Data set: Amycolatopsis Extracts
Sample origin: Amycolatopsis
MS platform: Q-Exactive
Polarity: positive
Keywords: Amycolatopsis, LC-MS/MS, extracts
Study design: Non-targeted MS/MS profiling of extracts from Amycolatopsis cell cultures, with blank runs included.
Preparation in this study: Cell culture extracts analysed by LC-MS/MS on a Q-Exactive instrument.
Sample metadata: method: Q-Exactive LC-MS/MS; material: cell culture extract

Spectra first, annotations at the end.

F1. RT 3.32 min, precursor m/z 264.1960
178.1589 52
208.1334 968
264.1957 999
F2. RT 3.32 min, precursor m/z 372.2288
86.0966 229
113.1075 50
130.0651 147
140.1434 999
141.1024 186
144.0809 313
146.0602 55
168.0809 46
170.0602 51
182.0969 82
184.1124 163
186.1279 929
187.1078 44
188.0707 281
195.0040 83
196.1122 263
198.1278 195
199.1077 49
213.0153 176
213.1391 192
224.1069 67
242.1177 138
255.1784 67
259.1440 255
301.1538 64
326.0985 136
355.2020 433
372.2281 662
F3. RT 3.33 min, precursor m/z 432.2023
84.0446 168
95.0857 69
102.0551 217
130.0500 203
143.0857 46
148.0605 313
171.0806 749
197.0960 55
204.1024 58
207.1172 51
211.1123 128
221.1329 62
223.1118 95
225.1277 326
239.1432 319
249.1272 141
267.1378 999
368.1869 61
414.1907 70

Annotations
F1 (264.1960): C16H26NO2+; most likely C16H25NO2 as [M+H]+. No structure assigned. Estimated probability 0.93.
Chance of each structure for C16H25NO2 [M+H]+: N-(3,5-ditert-butyl-2-hydroxyphenyl)acetamide, CC(=O)Nc1cc(C(C)(C)C)cc(C(C)(C)C)c1O: 15% | N-(3,5-ditert-butyl-4-hydroxyphenyl)acetamide, CC(=O)Nc1cc(C(C)(C)C)c(O)c(C(C)(C)C)c1: 4% | other: 81%
Assigned peaks: 264.1957 precursor | 208.1334 C12H18NO2+ | 178.1589 C12H20N+
F2 (372.2288): C21H30N3O3+; most likely C21H29N3O3 as [M+H]+. No structure assigned.
Assigned peaks: 372.2281 precursor | 355.2020 C21H27N2O3+ | 301.1538 C17H21N2O3+ | 259.1440 C15H19N2O2+ | 242.1177 C15H16NO2+ | 224.1069 C15H14NO+ | 213.1391 C14H17N2+ | 199.1077 C9H15N2O3+ | 198.1278 C14H16N+ | 196.1122 C14H14N+ | 188.0707 C11H10NO2+ | 187.1078 C8H15N2O3+ | 186.1279 C13H16N+ | 184.1124 C13H14N+ | 182.0969 C13H12N+ | 170.0602 C11H8NO+ | 168.0809 C12H10N+ | 146.0602 C9H8NO+ | 144.0809 C10H10N+ | 141.1024 C7H13N2O+ | 140.1434 C9H18N+ | 130.0651 C9H8N+ | 113.1075 C6H13N2+ | 86.0966 C5H12N+
F3 (432.2023): Ion formula C23H30NO7+; adduct and structure open.
Assigned peaks: 414.1907 C23H28NO6+ | 368.1869 C22H26NO4+ | 267.1378 C18H19O2+ | 249.1272 C18H17O+ | 239.1432 C17H19O+ | 225.1277 C16H17O+ | 223.1118 C16H15O+ | 221.1329 C17H17+ | 211.1123 C15H15O+ | 207.1172 C16H15+ | 204.1024 C12H14NO2+ | 197.0960 C14H13O+ | 171.0806 C12H11O+ | 148.0605 C5H10NO4+ | 143.0857 C11H11+ | 130.0500 C5H8NO3+ | 102.0551 C4H8NO2+ | 95.0857 C7H11+ | 84.0446 C4H6NO+
